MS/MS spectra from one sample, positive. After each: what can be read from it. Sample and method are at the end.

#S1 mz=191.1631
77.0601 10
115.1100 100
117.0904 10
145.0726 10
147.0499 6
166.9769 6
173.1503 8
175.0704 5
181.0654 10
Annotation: C10H23O3+; most likely C10H22O3 as [M+H]+. No structure assigned. tR 3.8 min.
Peak formulas, by exact mass: m/z 117.0904 C6H13O2+ (loss of C4H10O); m/z 115.1100 C7H15O+ (loss of C3H8O2); m/z 77.0601 C3H9O2+ (loss of C7H14O)
Chance of each structure for C10H22O3 [M+H]+: 0.30 1-(1-butoxypropan-2-yloxy)propan-2-ol, CCCCOCC(C)OCC(C)O; 0.70 not listed

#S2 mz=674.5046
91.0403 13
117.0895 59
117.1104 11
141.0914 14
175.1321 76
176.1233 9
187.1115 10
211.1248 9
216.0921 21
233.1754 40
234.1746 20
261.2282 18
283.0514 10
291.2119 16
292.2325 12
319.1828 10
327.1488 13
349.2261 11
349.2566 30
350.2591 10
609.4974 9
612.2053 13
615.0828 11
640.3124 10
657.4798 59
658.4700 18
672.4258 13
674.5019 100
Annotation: Ion formula C33H72NO12+; adduct and structure open. This ion alone may not settle the call. tR 6.3 min.
Peak formulas, by exact mass: m/z 674.5019 C33H72NO12+ (precursor); m/z 658.4700 C32H68NO12+ (loss of CH4); m/z 657.4798 C33H69O12+ (loss of NH3); m/z 349.2566 C18H37O6+; m/z 291.2119 C22H27+; m/z 233.1754 C12H25O4+; m/z 187.1115 C13H15O+; m/z 175.1321 C9H19O3+; m/z 141.0914 C8H13O2+; m/z 117.0895 C6H13O2+

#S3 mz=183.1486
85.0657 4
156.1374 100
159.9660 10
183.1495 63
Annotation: C10H19N2O+; most likely C10H18N2O as [M+H]+. No structure assigned. tR 2.9 min.
Peak formulas, by exact mass: m/z 183.1495 C10H19N2O+ (precursor); m/z 156.1374 C9H18NO+ (loss of HCN); m/z 85.0657 C5H9O+ (loss of C5H10N2)

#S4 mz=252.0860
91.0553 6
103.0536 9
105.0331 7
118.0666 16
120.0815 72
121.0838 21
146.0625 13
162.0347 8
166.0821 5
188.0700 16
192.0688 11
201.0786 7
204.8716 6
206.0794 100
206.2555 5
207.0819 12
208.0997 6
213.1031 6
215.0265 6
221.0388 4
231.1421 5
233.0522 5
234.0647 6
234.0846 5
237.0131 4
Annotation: C12H14NO5+; most likely C12H13NO5 as [M+H]+. No structure assigned. tR 2.0 min.
Peak formulas, by exact mass: m/z 206.0794 C11H12NO3+ (loss of CH2O2); m/z 188.0700 C11H10NO2+ (loss of CH2O2 + H2O); m/z 120.0815 C8H10N+ (loss of C4H4O5); m/z 105.0331 C7H5O+ (loss of C5H9NO4); m/z 103.0536 C8H7+ (loss of C4H7NO5); m/z 91.0553 C7H7+ (loss of C5H7NO5)
Chance of each structure for C12H13NO5 [M+H]+: 0.18 n-carboxyacetyl-d-phenylalanine, O=C(O)CC(=O)NC(Cc1ccccc1)C(=O)O; 0.05 2-[(2-methoxy-2-oxoacetyl)amino]-3-phenylpropanoic acid, COC(=O)C(=O)NC(Cc1ccccc1)C(=O)O (in silico); 0.03 O=C(CO)C(=O)NC(Cc1ccccc1)C(=O)O (in silico); 0.74 not listed

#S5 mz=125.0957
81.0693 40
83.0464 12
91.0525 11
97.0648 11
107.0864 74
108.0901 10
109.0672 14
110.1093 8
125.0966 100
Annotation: Ion formula C8H13O+; adduct and structure open. tR 1.7 min.
Peak formulas, by exact mass: m/z 125.0966 C8H13O+ (precursor); m/z 107.0864 C8H11+ (loss of H2O); m/z 97.0648 C6H9O+ (loss of C2H4); m/z 91.0525 C7H7+ (loss of CH6O); m/z 81.0693 C6H9+ (loss of C2H4O)

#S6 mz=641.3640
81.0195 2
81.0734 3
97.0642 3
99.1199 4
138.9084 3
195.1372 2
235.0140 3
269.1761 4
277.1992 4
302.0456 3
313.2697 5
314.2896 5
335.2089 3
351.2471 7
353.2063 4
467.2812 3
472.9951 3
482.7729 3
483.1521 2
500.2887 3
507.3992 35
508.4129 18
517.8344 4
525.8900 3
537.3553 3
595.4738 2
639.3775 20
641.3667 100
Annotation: C32H58KO10+; most likely C32H58O10 as [M+K]+. No structure assigned. This ion alone may not settle the call. tR 12.4 min.
Peak formulas, by exact mass: m/z 641.3667 C32H58KO10+ (precursor); m/z 537.3553 C29H54KO6+ (loss of C3H4O4); m/z 507.3992 C31H55O5+ (loss of CH3KO5); m/z 467.2812 C22H43O10+ (loss of C10H15K); m/z 353.2063 C18H34KO4+; m/z 313.2697 C19H37O3+; m/z 277.1992 C14H29O5+; m/z 269.1761 C15H25O4+; m/z 235.0140 C13H8KO2+; m/z 195.1372 C12H19O2+; m/z 97.0642 C6H9O+; m/z 81.0195 CH5O4+

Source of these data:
Sample origin: Citrus sinensis
Acquired on: maXis 4G
Study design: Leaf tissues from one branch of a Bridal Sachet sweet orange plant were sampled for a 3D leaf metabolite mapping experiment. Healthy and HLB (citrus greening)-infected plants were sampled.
Extract: ethanol (100%)
Material: leaf
Title: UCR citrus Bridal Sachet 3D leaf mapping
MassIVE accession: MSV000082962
